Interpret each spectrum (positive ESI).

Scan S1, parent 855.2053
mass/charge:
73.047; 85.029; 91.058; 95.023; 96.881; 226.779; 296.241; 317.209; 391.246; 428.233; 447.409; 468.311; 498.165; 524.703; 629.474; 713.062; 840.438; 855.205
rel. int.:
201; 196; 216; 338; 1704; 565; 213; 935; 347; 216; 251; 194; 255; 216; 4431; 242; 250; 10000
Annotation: No annotation. It comes off at 828 s.

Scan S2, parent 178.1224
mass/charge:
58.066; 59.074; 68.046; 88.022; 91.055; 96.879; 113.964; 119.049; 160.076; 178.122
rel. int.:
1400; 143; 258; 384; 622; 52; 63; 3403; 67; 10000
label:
C3H8N+; -; -; -; C7H7+ (loss of C4H9NO); -; -; C8H7O+ (loss of C3H9N); -; C11H16NO+ precursor
Annotation: Composition C11H16NO+; not identified further. Estimated probability 1.00. It comes off at 842 s.
Chance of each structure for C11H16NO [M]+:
- (3-formylphenyl)methyl-trimethylazanium, C[N+](C)(C)Cc1cccc(C=O)c1 0.18
- (2-formylphenyl)methyl-trimethylazanium, C[N+](C)(C)Cc1ccccc1C=O 0.18
- trimethyl(phenacyl)azanium, C[N+](C)(C)CC(=O)c1ccccc1 0.16
- (4-formylphenyl)methyl-trimethylazanium, C[N+](C)(C)Cc1ccc(C=O)cc1 0.04
- other 0.44

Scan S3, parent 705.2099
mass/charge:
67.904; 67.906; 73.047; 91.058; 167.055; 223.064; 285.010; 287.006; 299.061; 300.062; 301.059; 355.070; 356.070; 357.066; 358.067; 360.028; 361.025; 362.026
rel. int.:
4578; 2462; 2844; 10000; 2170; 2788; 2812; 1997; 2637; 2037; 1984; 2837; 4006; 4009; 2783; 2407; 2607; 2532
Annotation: Not annotated. It comes off at 713 s.

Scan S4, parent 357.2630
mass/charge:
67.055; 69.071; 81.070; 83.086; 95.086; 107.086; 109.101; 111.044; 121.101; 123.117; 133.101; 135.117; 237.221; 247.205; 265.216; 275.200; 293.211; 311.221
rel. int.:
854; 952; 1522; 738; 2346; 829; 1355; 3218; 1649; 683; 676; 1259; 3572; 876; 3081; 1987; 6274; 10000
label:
C5H7+; C5H9+; C6H9+; C6H11+; C7H11+; C8H11+; C8H13+; C6H7O2+; C9H13+; C9H15+; C10H13+; C10H15+; C16H29O+; C17H27O+; C17H29O2+ (loss of C3H8O3); C18H27O2+ (loss of C2H10O3); C18H29O3+ (loss of C2H8O2); C18H31O4+ (loss of C2H6O)
Annotation: Ion C20H37O5+, likely [M+H]+ of C20H36O5; structure open. Estimated probability 0.93. It comes off at 623 s.

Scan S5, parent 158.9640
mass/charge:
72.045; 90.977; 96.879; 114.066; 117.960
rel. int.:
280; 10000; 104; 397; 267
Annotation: Unknown. It comes off at 792 s.

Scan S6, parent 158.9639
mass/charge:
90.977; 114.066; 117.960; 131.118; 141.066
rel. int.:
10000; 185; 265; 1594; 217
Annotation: Unassigned. It comes off at 844 s.

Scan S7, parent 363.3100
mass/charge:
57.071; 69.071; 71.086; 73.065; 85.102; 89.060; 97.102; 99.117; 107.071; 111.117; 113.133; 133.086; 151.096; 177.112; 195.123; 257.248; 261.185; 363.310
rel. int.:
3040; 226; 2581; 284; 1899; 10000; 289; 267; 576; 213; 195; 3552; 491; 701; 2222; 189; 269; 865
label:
C4H9+; C5H9+; C5H11+; C4H9O+; C6H13+; -; C7H13+; C7H15+; C4H11O3+; C8H15+; C8H17+; -; C6H15O4+; -; C8H19O5+; C16H33O2+; -; C20H43O5+ precursor
Annotation: Neutral formula C20H42O5 ([M+H]+); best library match 3,6,9,12-Tetraoxatetracosan-1-ol, SMILES CCCCCCCCCCCCOCCOCCOCCOCCO. Branching and double-bond position are not determined by this spectrum. It comes off at 632 s.

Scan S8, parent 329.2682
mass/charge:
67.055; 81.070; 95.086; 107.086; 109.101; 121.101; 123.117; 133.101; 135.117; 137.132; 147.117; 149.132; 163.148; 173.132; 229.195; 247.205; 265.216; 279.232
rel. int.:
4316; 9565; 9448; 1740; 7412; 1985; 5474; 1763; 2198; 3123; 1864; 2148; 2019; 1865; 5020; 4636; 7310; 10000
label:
C5H7+; C6H9+; C7H11+; C8H11+; C8H13+; C9H13+; C9H15+; C10H13+; C10H15+; C10H17+; C11H15+; C11H17+; C12H19+; C13H17+; C17H25+; C17H27O+ (loss of C2H10O3); C17H29O2+ (loss of C2H8O2); C18H31O2+ (loss of CH6O2)
Annotation: Ion C19H37O4+, likely [M+H]+ of C19H36O4; structure open. Estimated probability 0.91. It comes off at 656 s.

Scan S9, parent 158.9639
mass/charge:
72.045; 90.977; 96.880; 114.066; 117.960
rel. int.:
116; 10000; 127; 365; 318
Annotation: Unassigned. It comes off at 811 s.

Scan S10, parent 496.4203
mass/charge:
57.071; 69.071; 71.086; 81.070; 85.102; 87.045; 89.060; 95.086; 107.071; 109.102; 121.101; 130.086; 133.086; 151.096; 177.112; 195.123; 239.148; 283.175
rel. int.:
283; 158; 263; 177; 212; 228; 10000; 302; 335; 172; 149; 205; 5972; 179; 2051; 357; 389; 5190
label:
-; -; -; -; -; -; -; -; -; -; -; -; -; -; -; -; -; C12H27O7+
Annotation: Ion C26H58NO7+, likely [M+NH4]+ of C26H54O7; structure open. Estimated probability 0.92. It comes off at 660 s.
Chance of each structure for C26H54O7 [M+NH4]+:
- 3,6,9,12,15,18-Hexaoxadotriacontan-1-ol, CCCCCCCCCCCCCCOCCOCCOCCOCCOCCOCCO 0.30
- CCCCCCCCCCCCC(C)OCCOCCOCCOCCOCCOCCO (in silico) 0.07
- other 0.63

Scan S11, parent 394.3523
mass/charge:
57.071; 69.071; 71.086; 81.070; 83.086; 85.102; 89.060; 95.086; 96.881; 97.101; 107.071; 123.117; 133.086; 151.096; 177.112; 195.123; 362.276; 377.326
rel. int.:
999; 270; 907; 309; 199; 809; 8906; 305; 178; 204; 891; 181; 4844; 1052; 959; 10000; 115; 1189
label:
C4H9+; -; C5H11+; -; -; C6H13+; -; -; -; -; C4H11O3+; -; -; C6H15O4+; -; C8H19O5+; -; -
Annotation: Ion C21H48NO5+, likely [M+NH4]+ of C21H44O5; structure open. Estimated probability 0.98. It comes off at 644 s.
Chance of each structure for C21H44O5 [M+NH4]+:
- 2-[2-[2-(2-tridecoxyethoxy)ethoxy]ethoxy]ethanol, CCCCCCCCCCCCCOCCOCCOCCOCCO 0.30
- 2-[2-[2-[2-(11-methyldodecoxy)ethoxy]ethoxy]ethoxy]ethanol, CC(C)CCCCCCCCCCOCCOCCOCCOCCO 0.05
- other 0.65

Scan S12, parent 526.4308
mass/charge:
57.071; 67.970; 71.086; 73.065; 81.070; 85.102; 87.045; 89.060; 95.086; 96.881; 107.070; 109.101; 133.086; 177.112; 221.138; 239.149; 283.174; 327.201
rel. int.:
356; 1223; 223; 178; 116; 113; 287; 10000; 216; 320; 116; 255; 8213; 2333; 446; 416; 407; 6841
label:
-; -; -; -; -; -; -; -; -; -; -; -; -; -; -; C10H23O6+; -; -
Annotation: Ion C27H60NO8+, likely [M+NH4]+ of C27H56O8; structure open. Likely class: Organooxygen compounds. Estimated probability 0.99. It comes off at 643 s.
Chance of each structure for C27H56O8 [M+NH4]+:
- CCCCCCCCCCCCCOCCOCCOCCOCCOCCOCCOCCO 0.19
- CCCCCCCCCCCC(C)OCCOCCOCCOCCOCCOCCOCCO (in silico) 0.10
- other 0.71

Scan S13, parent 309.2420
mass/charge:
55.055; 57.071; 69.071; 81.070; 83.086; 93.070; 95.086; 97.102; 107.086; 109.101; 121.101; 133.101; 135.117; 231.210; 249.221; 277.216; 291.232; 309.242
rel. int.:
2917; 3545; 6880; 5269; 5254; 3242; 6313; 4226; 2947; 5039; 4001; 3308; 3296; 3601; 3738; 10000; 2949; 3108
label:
C4H7+; C4H9+; C5H9+; C6H9+; C6H11+; C7H9+; C7H11+; C7H13+; C8H11+; C8H13+; C9H13+; C10H13+; C10H15+; C17H27+ (loss of C2H6O3); C17H29O+ (loss of C2H4O2); C18H29O2+ (loss of CH4O); C19H31O2+ (loss of H2O); C19H33O3+ precursor
Annotation: Composition C19H33O3+; not identified further. Estimated probability 0.99. It comes off at 625 s.

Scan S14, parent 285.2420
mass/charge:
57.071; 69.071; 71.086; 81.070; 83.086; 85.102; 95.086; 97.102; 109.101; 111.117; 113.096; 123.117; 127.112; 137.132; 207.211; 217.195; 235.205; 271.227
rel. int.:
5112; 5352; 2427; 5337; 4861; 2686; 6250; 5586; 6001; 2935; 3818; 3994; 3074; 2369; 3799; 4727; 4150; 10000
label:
C4H9+; C5H9+; C5H11+; C6H9+; C6H11+; C6H13+; C7H11+; C7H13+; C8H13+; C8H15+; -; C9H15+; -; C10H17+; -; C16H25+ (loss of CH8O3); C16H27O+ (loss of CH6O2); -
Annotation: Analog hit: Methyl 12-hydroxyoctadecanoate | CCCCCCC(O)CCCCCCCCCCC(=O)OC | [M+H]+ | delta -30.0470 | -C2H6. Ion C17H33O3+, neutral C17H32O3. The scaffold is a hypothesis. It comes off at 631 s.

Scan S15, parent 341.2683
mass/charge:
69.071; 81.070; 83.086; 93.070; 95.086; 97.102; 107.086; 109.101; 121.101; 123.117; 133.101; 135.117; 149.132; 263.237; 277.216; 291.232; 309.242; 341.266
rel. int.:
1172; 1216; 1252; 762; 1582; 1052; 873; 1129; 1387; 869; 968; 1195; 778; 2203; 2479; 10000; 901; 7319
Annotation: No confident match or formula. It comes off at 626 s.

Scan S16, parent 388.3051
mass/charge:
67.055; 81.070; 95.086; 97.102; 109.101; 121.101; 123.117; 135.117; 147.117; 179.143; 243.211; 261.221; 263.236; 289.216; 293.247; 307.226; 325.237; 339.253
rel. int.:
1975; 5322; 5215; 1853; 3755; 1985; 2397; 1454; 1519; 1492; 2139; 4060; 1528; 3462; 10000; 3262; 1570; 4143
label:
C5H7+; C6H9+; C7H11+; C7H13+; C8H13+; C9H13+; C9H15+; C10H15+; C11H15+; C12H19O+; C18H27+; C18H29O+; -; C19H29O2+ (loss of C2H13NO3); C19H33O2+ (loss of C2H9NO3); C19H31O3+ (loss of C2H11NO2); C19H33O4+ (loss of C2H9NO); C20H35O4+ (loss of CH7NO)
Annotation: Ion C21H42NO5+, likely [M+NH4]+ of C21H38O5; structure open. Estimated probability 0.99. It comes off at 622 s.

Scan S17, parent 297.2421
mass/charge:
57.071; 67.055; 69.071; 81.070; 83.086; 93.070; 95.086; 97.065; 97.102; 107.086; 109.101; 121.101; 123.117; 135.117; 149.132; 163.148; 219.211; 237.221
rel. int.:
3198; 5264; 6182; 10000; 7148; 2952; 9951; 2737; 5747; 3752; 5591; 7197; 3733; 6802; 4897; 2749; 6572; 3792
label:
C4H9+; C5H7+; C5H9+; C6H9+; C6H11+; C7H9+; C7H11+; C6H9O+; C7H13+; C8H11+; C8H13+; C9H13+; C9H15+; C10H15+; C11H17+; C12H19+; C16H27+ (loss of C2H6O3); C16H29O+ (loss of C2H4O2)
Annotation: Composition C18H33O3+; not identified further. Estimated probability 1.00. It comes off at 662 s.

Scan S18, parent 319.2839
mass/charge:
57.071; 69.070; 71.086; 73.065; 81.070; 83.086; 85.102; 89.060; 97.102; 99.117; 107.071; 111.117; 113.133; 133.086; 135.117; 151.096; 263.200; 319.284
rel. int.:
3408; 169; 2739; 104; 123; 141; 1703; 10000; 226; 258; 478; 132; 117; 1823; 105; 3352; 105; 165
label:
C4H9+; -; C5H11+; C4H9O+; -; -; C6H13+; -; C7H13+; C7H15+; C4H11O3+; -; -; -; -; C6H15O4+; -; C18H39O4+ precursor
Annotation: Neutral formula C18H38O4 ([M+H]+); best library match Triethylene Glycol Monododecyl Ether, SMILES CCCCCCCCCCCCOCCOCCOCCO. Chain isomers are possible. It comes off at 632 s.

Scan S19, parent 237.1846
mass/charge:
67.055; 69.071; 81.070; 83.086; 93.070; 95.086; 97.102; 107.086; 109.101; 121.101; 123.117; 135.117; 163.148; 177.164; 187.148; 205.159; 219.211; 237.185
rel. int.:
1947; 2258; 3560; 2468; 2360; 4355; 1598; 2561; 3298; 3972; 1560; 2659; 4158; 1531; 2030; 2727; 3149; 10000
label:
C5H7+; C5H9+; C6H9+; C6H11+; C7H9+; C7H11+; C7H13+; C8H11+; C8H13+; C9H13+; C9H15+; C10H15+; C12H19+ (loss of C3H6O2); C13H21+ (loss of C2H4O2); C14H19+ (loss of CH6O2); C14H21O+ (loss of CH4O); -; C15H25O2+ precursor
Annotation: Composition C15H25O2+; not identified further. Estimated probability 1.00. It comes off at 618 s.

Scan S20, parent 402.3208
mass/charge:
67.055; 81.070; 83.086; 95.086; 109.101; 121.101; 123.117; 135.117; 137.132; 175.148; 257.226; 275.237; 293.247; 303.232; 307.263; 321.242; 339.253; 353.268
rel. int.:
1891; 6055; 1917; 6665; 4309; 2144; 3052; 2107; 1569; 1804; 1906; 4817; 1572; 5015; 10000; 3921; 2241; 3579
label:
C5H7+; C6H9+; C6H11+; C7H11+; C8H13+; C9H13+; C9H15+; C10H15+; C10H17+; C13H19+; C19H29+; C19H31O+; C19H33O2+; C20H31O2+ (loss of C2H13NO3); C20H35O2+ (loss of C2H9NO3); C20H33O3+ (loss of C2H11NO2); C20H35O4+ (loss of C2H9NO); -
Annotation: Ion C22H44NO5+, likely [M+NH4]+ of C22H40O5; structure open. Estimated probability 0.97. It comes off at 635 s.

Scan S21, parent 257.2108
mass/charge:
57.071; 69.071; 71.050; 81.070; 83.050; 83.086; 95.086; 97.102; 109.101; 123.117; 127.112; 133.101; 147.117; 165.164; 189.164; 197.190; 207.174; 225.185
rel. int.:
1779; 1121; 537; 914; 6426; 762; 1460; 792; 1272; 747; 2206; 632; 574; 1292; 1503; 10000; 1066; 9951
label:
C4H9+; C5H9+; C4H7O+; C6H9+; C5H7O+; C6H11+; C7H11+; C7H13+; C8H13+; C9H15+; C8H15O+; C10H13+; -; C12H21+ (loss of C3H8O3); C14H21+ (loss of CH8O3); C13H25O+ (loss of C2H4O2); C14H23O+ (loss of CH6O2); C14H25O2+ (loss of CH4O)
Annotation: Composition C15H29O3+; not identified further. Estimated probability 1.00. It comes off at 616 s.

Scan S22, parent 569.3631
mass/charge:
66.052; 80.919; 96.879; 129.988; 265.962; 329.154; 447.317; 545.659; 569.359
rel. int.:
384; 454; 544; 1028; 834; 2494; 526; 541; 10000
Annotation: No confident match or formula. It comes off at 798 s.

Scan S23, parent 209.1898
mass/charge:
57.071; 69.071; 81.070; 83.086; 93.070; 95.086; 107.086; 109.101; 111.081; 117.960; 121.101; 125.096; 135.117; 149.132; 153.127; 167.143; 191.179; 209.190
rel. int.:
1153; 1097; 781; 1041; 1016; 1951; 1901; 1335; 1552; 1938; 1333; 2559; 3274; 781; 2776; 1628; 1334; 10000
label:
C4H9+; C5H9+; C6H9+; C6H11+; C7H9+; C7H11+; C8H11+; C8H13+; C7H11O+ (loss of C7H14); -; C9H13+ (loss of C5H12O); C8H13O+ (loss of C6H12); C10H15+ (loss of C4H10O); C11H17+ (loss of C3H8O); C10H17O+ (loss of C4H8); C11H19O+ (loss of C3H6); C14H23+ (loss of H2O); C14H25O+ precursor
Annotation: Composition C14H25O+; not identified further. Estimated probability 1.00. It comes off at 626 s.

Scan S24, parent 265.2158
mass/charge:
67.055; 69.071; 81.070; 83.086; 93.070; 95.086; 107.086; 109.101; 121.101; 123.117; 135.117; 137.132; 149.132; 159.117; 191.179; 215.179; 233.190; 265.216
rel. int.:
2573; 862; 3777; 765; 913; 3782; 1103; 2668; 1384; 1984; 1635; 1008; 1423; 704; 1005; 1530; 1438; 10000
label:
C5H7+; C5H9+; C6H9+; C6H11+; C7H9+; C7H11+; C8H11+; C8H13+; C9H13+; C9H15+; C10H15+; C10H17+; C11H17+; -; C14H23+ (loss of C3H6O2); C16H23+ (loss of CH6O2); C16H25O+ (loss of CH4O); C17H29O2+ precursor
Annotation: Composition C17H29O2+; not identified further. Possibly formed in the source. Estimated probability 1.00. It comes off at 645 s.

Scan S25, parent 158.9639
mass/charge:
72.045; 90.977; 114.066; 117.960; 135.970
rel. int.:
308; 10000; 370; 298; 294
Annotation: No confident match or formula. It comes off at 750 s.

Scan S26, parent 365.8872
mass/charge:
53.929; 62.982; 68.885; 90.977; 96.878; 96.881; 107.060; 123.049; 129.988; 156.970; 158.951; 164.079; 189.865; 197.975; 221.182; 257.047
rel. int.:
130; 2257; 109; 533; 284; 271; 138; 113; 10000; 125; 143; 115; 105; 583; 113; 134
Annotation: Not annotated. It comes off at 761 s.

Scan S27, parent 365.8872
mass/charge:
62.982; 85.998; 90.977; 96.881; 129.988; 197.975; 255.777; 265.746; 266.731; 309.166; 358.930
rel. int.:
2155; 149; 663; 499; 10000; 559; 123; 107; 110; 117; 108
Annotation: No annotation. It comes off at 748 s.

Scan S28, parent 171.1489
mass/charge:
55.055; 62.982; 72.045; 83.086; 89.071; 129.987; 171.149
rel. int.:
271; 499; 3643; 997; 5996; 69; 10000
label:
C4H7+; -; C3H6NO+ (loss of C6H13N); C6H11+ (loss of C3H8N2O); C3H9N2O+ (loss of C6H10); -; C9H19N2O+ precursor
Annotation: Ion C9H19N2O+, likely [M+H]+ of C9H18N2O; structure open. Estimated probability 0.90. It comes off at 731 s.
Chance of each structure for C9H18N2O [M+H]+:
- 3-Cyclohexyl-1,1-dimethylurea, CN(C)C(=O)NC1CCCCC1 0.28
- other 0.72

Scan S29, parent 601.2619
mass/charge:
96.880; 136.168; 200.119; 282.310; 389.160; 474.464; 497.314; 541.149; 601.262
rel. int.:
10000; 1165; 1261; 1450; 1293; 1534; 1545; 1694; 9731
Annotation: Not annotated. It comes off at 846 s.

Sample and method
Source given for the study: environmental samples
Study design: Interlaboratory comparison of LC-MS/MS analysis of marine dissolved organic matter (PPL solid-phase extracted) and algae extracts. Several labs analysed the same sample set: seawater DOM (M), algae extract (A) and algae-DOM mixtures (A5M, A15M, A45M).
This injection: method: laboratory 9; extract: PPL solid-phase extraction; material: marine dissolved organic matter, PPL extract
Data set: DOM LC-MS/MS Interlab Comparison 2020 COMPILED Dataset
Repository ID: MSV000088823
